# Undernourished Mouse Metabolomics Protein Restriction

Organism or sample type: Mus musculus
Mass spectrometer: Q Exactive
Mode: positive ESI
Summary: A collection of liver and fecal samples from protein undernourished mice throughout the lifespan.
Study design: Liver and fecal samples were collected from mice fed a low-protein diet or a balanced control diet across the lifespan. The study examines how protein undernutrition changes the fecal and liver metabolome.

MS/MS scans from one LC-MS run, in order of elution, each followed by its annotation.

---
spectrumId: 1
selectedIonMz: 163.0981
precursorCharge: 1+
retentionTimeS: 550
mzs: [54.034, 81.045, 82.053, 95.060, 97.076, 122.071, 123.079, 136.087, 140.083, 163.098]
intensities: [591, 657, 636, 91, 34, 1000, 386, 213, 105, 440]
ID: Composition C8H11N4+; not identified further. Estimated probability 1.00.
Fragment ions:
54.034 C3H4N+
81.045 C4H5N2+ loss of C4H6N2
95.060 C5H7N2+ loss of C3H4N2
122.071 C6H8N3+ loss of C2H3N
123.079 C6H9N3+•
136.087 C7H10N3+ loss of HCN
163.098 C8H11N4+ precursor

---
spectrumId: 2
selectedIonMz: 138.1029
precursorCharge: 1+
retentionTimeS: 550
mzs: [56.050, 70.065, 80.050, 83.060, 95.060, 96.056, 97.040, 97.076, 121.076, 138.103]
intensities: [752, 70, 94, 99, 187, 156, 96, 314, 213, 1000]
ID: Composition C7H12N3+; not identified further. Estimated probability 1.00.
Fragment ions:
56.050 C3H6N+ loss of C4H6N2
70.065 C4H8N+ loss of C3H4N2
80.050 C5H6N+ loss of C2H6N2
83.060 C4H7N2+ loss of C3H5N
95.060 C5H7N2+ loss of C2H5N
96.056 C4H6N3+ loss of C3H6
97.076 C5H9N2+ loss of C2H3N
121.076 C7H9N2+ loss of NH3
138.103 C7H12N3+ precursor

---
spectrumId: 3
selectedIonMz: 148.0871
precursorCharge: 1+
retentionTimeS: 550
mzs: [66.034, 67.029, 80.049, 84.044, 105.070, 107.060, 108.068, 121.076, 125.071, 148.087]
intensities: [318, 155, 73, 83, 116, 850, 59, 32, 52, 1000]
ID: Composition C8H10N3+; not identified further. Estimated probability 1.00.
Fragment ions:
66.034 C4H4N+ loss of C4H6N2
67.029 C3H3N2+ loss of C5H7N
80.049 C5H6N+ loss of C3H4N2
107.060 C6H7N2+ loss of C2H3N
148.087 C8H10N3+ precursor

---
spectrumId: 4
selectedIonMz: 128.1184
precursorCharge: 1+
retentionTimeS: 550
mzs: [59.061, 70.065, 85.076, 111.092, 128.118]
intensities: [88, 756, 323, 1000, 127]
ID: Composition C6H14N3+; not identified further. Estimated probability 1.00.
Fragment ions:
59.061 C2H7N2+ loss of C4H7N
70.065 C4H8N+ loss of C2H6N2
85.076 C4H9N2+ loss of C2H5N
111.092 C6H11N2+ loss of NH3
128.118 C6H14N3+ precursor
Chance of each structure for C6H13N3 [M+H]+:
2-(2-methyl-4,5-dihydroimidazol-1-yl)ethanamine, CC1=NCCN1CCN 10%
none of these 90%

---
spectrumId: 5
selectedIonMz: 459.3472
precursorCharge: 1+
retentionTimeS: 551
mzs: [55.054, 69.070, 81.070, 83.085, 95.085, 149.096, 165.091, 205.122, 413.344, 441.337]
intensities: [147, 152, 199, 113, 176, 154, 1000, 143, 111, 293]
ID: Composition C29H47O4+; not identified further. Class: Prenol lipids. Estimated probability 1.00.
Fragment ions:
55.054 C4H7+
69.070 C5H9+
81.070 C6H9+
83.085 C6H11+
95.085 C7H11+
149.096 C10H13O+
165.091 C10H13O2+
205.122 C13H17O2+
441.337 C29H45O3+ loss of H2O

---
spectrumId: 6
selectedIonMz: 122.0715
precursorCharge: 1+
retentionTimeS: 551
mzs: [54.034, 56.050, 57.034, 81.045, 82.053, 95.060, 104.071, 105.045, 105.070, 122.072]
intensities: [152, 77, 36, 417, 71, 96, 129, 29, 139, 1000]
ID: Composition C6H8N3+; not identified further. Estimated probability 1.00.
Fragment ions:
54.034 C3H4N+ loss of C3H4N2
56.050 C3H6N+ loss of C3H2N2
81.045 C4H5N2+ loss of C2H3N
95.060 C5H7N2+ loss of HCN
105.045 C6H5N2+ loss of NH3
122.072 C6H8N3+ precursor

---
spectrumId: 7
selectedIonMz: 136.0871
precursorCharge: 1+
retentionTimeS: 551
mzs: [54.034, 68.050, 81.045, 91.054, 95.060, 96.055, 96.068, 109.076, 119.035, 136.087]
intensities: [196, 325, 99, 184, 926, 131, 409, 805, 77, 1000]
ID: Composition C7H10N3+; not identified further. Estimated probability 1.00.
Fragment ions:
54.034 C3H4N+ loss of C4H6N2
68.050 C4H6N+ loss of C3H4N2
81.045 C4H5N2+ loss of C3H5N
95.060 C5H7N2+ loss of C2H3N
96.055 C4H6N3+ loss of C3H4
109.076 C6H9N2+ loss of HCN
136.087 C7H10N3+ precursor

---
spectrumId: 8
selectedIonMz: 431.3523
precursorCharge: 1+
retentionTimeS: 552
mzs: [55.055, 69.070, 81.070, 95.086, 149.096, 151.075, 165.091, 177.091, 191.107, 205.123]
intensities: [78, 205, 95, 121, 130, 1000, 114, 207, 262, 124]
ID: Composition C28H47O3+; not identified further. Class: Prenol lipids. Estimated probability 1.00.
Fragment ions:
55.055 C4H7+
69.070 C5H9+
81.070 C6H9+
95.086 C7H11+
149.096 C10H13O+
151.075 C9H11O2+
165.091 C10H13O2+
177.091 C11H13O2+
191.107 C12H15O2+
205.123 C13H17O2+

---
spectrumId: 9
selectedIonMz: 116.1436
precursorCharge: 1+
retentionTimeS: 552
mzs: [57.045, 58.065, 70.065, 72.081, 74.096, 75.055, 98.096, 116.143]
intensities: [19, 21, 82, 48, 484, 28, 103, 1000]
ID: C7H18N+; most likely C7H17N as [M+H]+. No structure assigned. Class: Organonitrogen compounds. Estimated probability 0.97.
Fragment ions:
58.065 C3H8N+ loss of C4H10
72.081 C4H10N+ loss of C3H8
74.096 C4H12N+ loss of C3H6
116.143 C7H18N+ precursor
Chance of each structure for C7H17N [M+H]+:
N,N-diethylpropan-2-amine, CCN(CC)C(C)C 10%
CCCN(CC)CC 6%
none of these 84%

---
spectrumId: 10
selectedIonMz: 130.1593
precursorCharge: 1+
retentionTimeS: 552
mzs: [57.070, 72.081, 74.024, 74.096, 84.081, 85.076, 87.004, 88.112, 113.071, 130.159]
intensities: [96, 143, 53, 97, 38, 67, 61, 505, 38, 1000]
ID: Composition C8H20N+; not identified further. Class: Organonitrogen compounds. Estimated probability 1.00.
Fragment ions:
57.070 C4H9+ loss of C4H11N
72.081 C4H10N+ loss of C4H10
74.096 C4H12N+ loss of C4H8
88.112 C5H14N+ loss of C3H6
130.159 C8H20N+ precursor

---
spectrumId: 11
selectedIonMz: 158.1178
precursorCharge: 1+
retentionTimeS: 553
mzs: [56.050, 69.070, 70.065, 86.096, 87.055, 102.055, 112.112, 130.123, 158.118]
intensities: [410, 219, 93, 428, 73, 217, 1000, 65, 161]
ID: C8H16NO2+; most likely C8H15NO2 as [M+H]+. No structure assigned. Class: Carboxylic acids and derivatives. Estimated probability 0.88.
Fragment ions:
56.050 C3H6N+
69.070 C5H9+ loss of C3H7NO2
70.065 C4H8N+ loss of C4H8O2
86.096 C5H12N+ loss of C3H4O2
102.055 C4H8NO2+ loss of C4H8
112.112 C7H14N+ loss of CH2O2
130.123 C7H16NO+ loss of CO
158.118 C8H16NO2+ precursor
Chance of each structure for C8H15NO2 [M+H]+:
2-(ethenylamino)-4-methylpentanoic acid, C=CNC(CC(C)C)C(=O)O 13%
2-methyl-4-(2-methylpropyl)-1,3-oxazolidin-5-one, CC(C)CC1NC(C)OC1=O 4%
none of these 83%

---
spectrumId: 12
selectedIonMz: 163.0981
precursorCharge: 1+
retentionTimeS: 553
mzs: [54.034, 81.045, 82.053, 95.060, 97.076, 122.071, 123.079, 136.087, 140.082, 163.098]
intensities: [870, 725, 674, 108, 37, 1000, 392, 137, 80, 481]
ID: Composition C8H11N4+; not identified further. Estimated probability 1.00.
Fragment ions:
54.034 C3H4N+
81.045 C4H5N2+ loss of C4H6N2
95.060 C5H7N2+ loss of C3H4N2
122.071 C6H8N3+ loss of C2H3N
123.079 C6H9N3+•
136.087 C7H10N3+ loss of HCN
163.098 C8H11N4+ precursor
